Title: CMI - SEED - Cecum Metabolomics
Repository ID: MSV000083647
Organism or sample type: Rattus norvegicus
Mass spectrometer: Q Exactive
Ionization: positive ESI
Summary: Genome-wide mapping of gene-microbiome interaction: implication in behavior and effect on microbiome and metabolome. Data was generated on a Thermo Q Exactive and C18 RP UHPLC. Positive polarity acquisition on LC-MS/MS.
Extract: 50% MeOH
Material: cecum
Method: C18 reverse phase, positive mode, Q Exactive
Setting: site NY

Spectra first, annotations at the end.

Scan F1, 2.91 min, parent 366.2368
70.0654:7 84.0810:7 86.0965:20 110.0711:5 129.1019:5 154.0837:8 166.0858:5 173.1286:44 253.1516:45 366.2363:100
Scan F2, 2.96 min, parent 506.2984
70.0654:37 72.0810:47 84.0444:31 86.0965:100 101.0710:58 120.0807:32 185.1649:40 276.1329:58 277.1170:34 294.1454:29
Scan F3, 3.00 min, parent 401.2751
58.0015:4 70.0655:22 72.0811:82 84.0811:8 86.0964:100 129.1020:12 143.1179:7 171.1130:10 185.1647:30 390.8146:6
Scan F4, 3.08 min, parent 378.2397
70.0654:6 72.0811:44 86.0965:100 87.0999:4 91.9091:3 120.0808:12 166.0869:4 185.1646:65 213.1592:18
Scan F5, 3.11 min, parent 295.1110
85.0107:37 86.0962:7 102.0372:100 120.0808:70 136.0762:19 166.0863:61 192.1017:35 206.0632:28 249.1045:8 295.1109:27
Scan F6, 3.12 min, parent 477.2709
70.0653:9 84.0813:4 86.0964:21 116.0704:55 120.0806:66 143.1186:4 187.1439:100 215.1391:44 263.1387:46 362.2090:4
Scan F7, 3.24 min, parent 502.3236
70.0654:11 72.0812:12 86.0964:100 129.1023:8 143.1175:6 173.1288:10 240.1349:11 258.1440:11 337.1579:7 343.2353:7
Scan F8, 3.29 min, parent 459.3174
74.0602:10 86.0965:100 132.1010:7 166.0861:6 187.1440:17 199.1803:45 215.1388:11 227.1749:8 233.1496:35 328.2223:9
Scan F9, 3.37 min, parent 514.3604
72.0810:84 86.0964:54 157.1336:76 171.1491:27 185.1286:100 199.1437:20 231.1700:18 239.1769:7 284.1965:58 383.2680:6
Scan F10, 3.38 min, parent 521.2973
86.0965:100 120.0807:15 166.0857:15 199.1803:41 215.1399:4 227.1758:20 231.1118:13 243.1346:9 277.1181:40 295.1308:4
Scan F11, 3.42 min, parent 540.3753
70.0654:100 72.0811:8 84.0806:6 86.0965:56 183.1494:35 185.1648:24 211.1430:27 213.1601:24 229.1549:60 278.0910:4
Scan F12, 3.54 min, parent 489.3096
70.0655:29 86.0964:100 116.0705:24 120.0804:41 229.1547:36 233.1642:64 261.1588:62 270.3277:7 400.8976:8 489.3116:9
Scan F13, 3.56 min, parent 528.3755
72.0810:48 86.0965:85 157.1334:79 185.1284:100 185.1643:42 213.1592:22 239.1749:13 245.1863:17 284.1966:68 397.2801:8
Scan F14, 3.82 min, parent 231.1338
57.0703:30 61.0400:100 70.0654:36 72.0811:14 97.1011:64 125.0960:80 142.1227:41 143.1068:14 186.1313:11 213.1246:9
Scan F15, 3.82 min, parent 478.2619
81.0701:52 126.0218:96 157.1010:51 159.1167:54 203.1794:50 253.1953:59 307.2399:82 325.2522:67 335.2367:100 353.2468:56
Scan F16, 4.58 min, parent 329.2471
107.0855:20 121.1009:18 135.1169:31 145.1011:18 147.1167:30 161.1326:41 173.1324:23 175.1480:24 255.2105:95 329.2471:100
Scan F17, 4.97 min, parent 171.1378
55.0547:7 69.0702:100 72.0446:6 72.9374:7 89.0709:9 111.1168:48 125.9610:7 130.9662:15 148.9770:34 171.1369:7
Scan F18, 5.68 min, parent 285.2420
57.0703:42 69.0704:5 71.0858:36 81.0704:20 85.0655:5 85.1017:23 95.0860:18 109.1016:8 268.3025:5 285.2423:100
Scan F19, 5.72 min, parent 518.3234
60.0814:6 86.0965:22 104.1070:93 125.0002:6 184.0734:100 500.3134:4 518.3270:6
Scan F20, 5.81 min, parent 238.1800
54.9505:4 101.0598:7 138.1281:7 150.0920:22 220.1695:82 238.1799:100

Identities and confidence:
F1 (366.2368): Ion C17H33N3NaO4+, likely [M+Na]+ of C17H33N3O4; structure open.
Peak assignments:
  70.0654 C4H8N+
  84.0810 C5H10N+
  86.0965 C5H12N+
  110.0711 C5H8N3+
  129.1019 C6H13N2O+
  154.0837 C6H13NNaO2+
  166.0858 C9H12NO2+
  173.1286 C8H17N2O2+
  253.1516 C11H22N2NaO3+
  366.2363 precursor
F2 (506.2984): Ion C25H40N5O6+, likely [M+H]+ of C25H39N5O6; structure open. Likely class: Polypeptides.
Peak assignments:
  70.0654 C4H8N+
  72.0810 C4H10N+
  84.0444 C4H6NO+
  86.0965 C5H12N+
  101.0710 C4H9N2O+
  120.0807 C8H10N+
  185.1649 C10H21N2O+
  276.1329 C14H18N3O3+
  294.1454 C14H20N3O4+
Ranked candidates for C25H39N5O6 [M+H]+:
  CCC(C)C(N)C(=O)NC(C(=O)NC(CCC(N)=O)C(=O)NC(Cc1ccccc1)C(=O)O)C(C)C (in silico), p=20%
  not listed, p=80%
F3 (401.2751): Ion C19H37N4O5+, likely [M+H]+ of C19H36N4O5; structure open. Likely class: Polypeptides.
Peak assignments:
  70.0655 C4H8N+
  72.0811 C4H10N+
  84.0811 C5H10N+
  86.0964 C5H12N+
  129.1020 C6H13N2O+
  143.1179 C7H15N2O+
  171.1130 C8H15N2O2+
  185.1647 C10H21N2O+
F4 (378.2397): Ion C20H32N3O4+, likely [M+H]+ of C20H31N3O4; structure open. Likely class: Polypeptides.
Peak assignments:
  70.0654 C4H8N+
  72.0811 C4H10N+
  86.0965 C5H12N+
  120.0808 C8H10N+
  166.0869 C9H12NO2+
  185.1646 C10H21N2O+
  213.1592 C11H21N2O2+
Ranked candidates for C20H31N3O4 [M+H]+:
  Ile-Val-Phe, CCC(C)C(N)C(=O)NC(C(=O)NC(Cc1ccccc1)C(=O)O)C(C)C, p=44%
  Leu-Val-Phe, CC(C)CC(N)C(=O)NC(C(=O)NC(Cc1ccccc1)C(=O)O)C(C)C, p=4%
  Val-Ile-Phe, CCC(C)C(NC(=O)C(N)C(C)C)C(=O)NC(Cc1ccccc1)C(=O)O, p=3%
  not listed, p=49%
F5 (295.1110): Ion C14H19N2O3S+, likely [M+H]+ of C14H18N2O3S; structure open. Likely class: Carboxylic acids and derivatives.
Peak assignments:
  85.0107 C4H5S+
  86.0962 C5H12N+
  102.0372 C4H8NS+
  120.0808 C8H10N+
  136.0762 C8H10NO+
  166.0863 C9H12NO2+
  192.1017 C11H14NO2+
  206.0632 C11H12NOS+ (loss of C3H7NO2)
  249.1045 C13H17N2OS+ (loss of CH2O2)
  295.1109 precursor
F6 (477.2709): Ion C24H37N4O6+, likely [M+H]+ of C24H36N4O6; structure open. Likely class: Polypeptides.
Peak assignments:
  70.0653 C4H8N+
  86.0964 C5H12N+
  116.0704 C5H10NO2+
  120.0806 C8H10N+
  187.1439 C9H19N2O2+
  215.1391 C10H19N2O3+
  263.1387 C14H19N2O3+
Ranked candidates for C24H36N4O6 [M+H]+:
  CCC(C)C(NC(=O)C(N)C(C)O)C(=O)NC(Cc1ccccc1)C(=O)N1CCCC1C(=O)O (in silico), p=19%
  CC(C)CC(NC(=O)C(N)C(C)O)C(=O)NC(Cc1ccccc1)C(=O)N1CCCC1C(=O)O (in silico), p=3%
  not listed, p=78%
F7 (502.3236): Ion C23H44N5O7+, likely [M+H]+ of C23H43N5O7; structure open.
Peak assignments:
  70.0654 C4H8N+
  72.0812 C4H10N+
  86.0964 C5H12N+
  129.1023 C6H13N2O+
  143.1175 C7H15N2O+
  173.1288 C8H17N2O2+
  240.1349 C11H18N3O3+
  258.1440 C11H20N3O4+
F8 (459.3174): Ion C22H43N4O6+, likely [M+H]+ of C22H42N4O6; structure open. Likely class: Polypeptides.
Peak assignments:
  74.0602 C3H8NO+
  86.0965 C5H12N+
  132.1010 C6H14NO2+
  166.0861 C9H12NO2+
  187.1440 C9H19N2O2+
  199.1803 C11H23N2O+
  215.1388 C10H19N2O3+
  227.1749 C12H23N2O2+
  233.1496 C10H21N2O4+
  328.2223 C16H30N3O4+
F9 (514.3604): Ion C25H48N5O6+, likely [M+H]+ of C25H47N5O6; structure open.
Peak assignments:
  72.0810 C4H10N+
  86.0964 C5H12N+
  157.1336 C8H17N2O+
  171.1491 C9H19N2O+
  185.1286 C9H17N2O2+
  199.1437 C10H19N2O2+
  231.1700 C11H23N2O3+
  284.1965 C14H26N3O3+
F10 (521.2973): Ion C26H41N4O7+, likely [M+H]+ of C26H40N4O7; structure open.
Peak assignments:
  86.0965 C5H12N+
  120.0807 C8H10N+
  166.0857 C9H12NO2+
  199.1803 C11H23N2O+
  227.1758 C12H23N2O2+
  231.1118 C13H15N2O2+
  243.1346 C11H19N2O4+
  277.1181 C14H17N2O4+
Ranked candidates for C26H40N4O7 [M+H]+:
  CCC(C)C(N)C(=O)NC(C(=O)NC(CCC(=O)O)C(=O)NC(Cc1ccccc1)C(=O)O)C(C)CC (in silico), p=11%
  CCC(C)C(N)C(=O)NC(CC(C)C)C(=O)NC(CCC(=O)O)C(=O)NC(Cc1ccccc1)C(=O)O (in silico), p=4%
  CCC(C)C(NC(=O)C(N)CC(C)C)C(=O)NC(CCC(=O)O)C(=O)NC(Cc1ccccc1)C(=O)O (in silico), p=4%
  not listed, p=81%
F11 (540.3753): Ion C27H50N5O6+, likely [M+H]+ of C27H49N5O6; structure open.
Peak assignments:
  70.0654 C4H8N+
  72.0811 C4H10N+
  84.0806 C5H10N+
  86.0965 C5H12N+
  183.1494 C10H19N2O+
  185.1648 C10H21N2O+
  211.1430 C9H17N5O+•
  213.1601 C11H21N2O2+
  229.1549 C11H21N2O3+
  278.0910 C16H12N3O2+
F12 (489.3096): Ion C26H41N4O5+, likely [M+H]+ of C26H40N4O5; structure open. Likely class: Polypeptides.
Peak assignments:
  70.0655 C4H8N+
  86.0964 C5H12N+
  116.0705 C5H10NO2+
  120.0804 C8H10N+
  229.1547 C11H21N2O3+
  233.1642 C14H21N2O+
  261.1588 C15H21N2O2+
  489.3116 precursor
Ranked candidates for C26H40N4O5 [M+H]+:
  CCC(C)C(N)C(=O)NC(Cc1ccccc1)C(=O)NC(C(=O)N1CCCC1C(=O)O)C(C)CC (in silico), p=9%
  CCC(C)C(N)C(=O)NC(Cc1ccccc1)C(=O)NC(CC(C)C)C(=O)N1CCCC1C(=O)O (in silico), p=3%
  CCC(C)C(NC(=O)C(Cc1ccccc1)NC(=O)C(N)CC(C)C)C(=O)N1CCCC1C(=O)O (in silico), p=3%
  not listed, p=85%
F13 (528.3755): Ion C26H50N5O6+, likely [M+H]+ of C26H49N5O6; structure open. Likely class: Carboxylic acids and derivatives.
Peak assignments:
  72.0810 C4H10N+
  86.0965 C5H12N+
  157.1334 C8H17N2O+
  185.1284 C9H17N2O2+
  185.1643 C10H21N2O+
  213.1592 C11H21N2O2+
  239.1749 C13H23N2O2+
  245.1863 C12H25N2O3+
  284.1966 C14H26N3O3+
  397.2801 C20H37N4O4+
F14 (231.1338): Ion C10H19N2O4+, likely [M+H]+ of C10H18N2O4; structure open.
Peak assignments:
  57.0703 C4H9+
  70.0654 C4H8N+
  72.0811 C4H10N+
  97.1011 C7H13+
  125.0960 C8H13O+
  142.1227 C8H16NO+ (loss of C2H3NO3)
  143.1068 C8H15O2+ (loss of C2H4N2O2)
F15 (478.2619): Ion formula C26H40NO5S+; adduct and structure open. Likely class: Steroids and steroid derivatives.
Peak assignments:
  81.0701 C6H9+
  126.0218 C2H8NO3S+
  157.1010 C12H13+
  159.1167 C12H15+
  203.1794 C15H23+
  253.1953 C19H25+
  325.2522 C23H33O+
  335.2367 C24H31O+
  353.2468 C24H33O2+
F16 (329.2471): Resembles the [M+H-H2O]+ spectrum of Androsterone (CC12CCC3C(CCC4CC(O)CCC43C)C1CCC2=O, m/z 273.2213); the precursor differs by +C3H4O. That gives C22H33O2+. The link is tentative.
Peak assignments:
  107.0855 C8H11+
  121.1009 C9H13+
  135.1169 C10H15+
  145.1011 C11H13+
  147.1167 C11H15+
  161.1326 C12H17+
  173.1324 C13H17+
  175.1480 C13H19+
  255.2105 C19H27+ (loss of C3H6O2)
  329.2471 precursor
F17 (171.1378): Ion formula C10H19O2+; adduct and structure open.
Peak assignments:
  55.0547 C4H7+
  69.0702 C5H9+
  111.1168 C8H15+ (loss of C2H4O2)
  171.1369 precursor
F18 (285.2420): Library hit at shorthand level: MG 14:0 | C17H34O4 | [M+H-H2O]+. (monoacylglycerol).
Peak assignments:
  57.0703 C4H9+
  69.0704 C5H9+
  71.0858 C5H11+
  81.0704 C6H9+
  85.0655 C5H9O+
  85.1017 C6H13+
  95.0860 C7H11+
  109.1016 C8H13+
  285.2423 precursor
F19 (518.3234): Fragments are those of a lysophosphatidylcholine. Mass fits LPC 18:3, C26H48NO7P, as [M+H]+.
Peak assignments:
  60.0814 C3H10N+
  86.0965 C5H12N+
  104.1070 C5H14NO+
  125.0002 C2H6O4P+
  184.0734 C5H15NO4P+
  500.3134 C26H47NO6P+ (loss of H2O)
  518.3270 precursor
F20 (238.1800): Ion C14H24NO2+, likely [M+H]+ of C14H23NO2; structure open.
Peak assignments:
  101.0598 C5H9O2+
  138.1281 C9H16N+
  150.0920 C9H12NO+ (loss of C5H12O)
  220.1695 C14H22NO+ (loss of H2O)
  238.1799 precursor
Ranked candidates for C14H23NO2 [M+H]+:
  2-(methylamino)-1-(3-pentoxyphenyl)ethanol, CCCCCOc1cccc(C(O)CNC)c1, p=9%
  Cc1oc(C2CCC(C)CC2)nc1C(C)(C)O, p=5%
  C=C(CC)CC12CCCN1C(=O)CCCC2O, p=3%
  not listed, p=83%
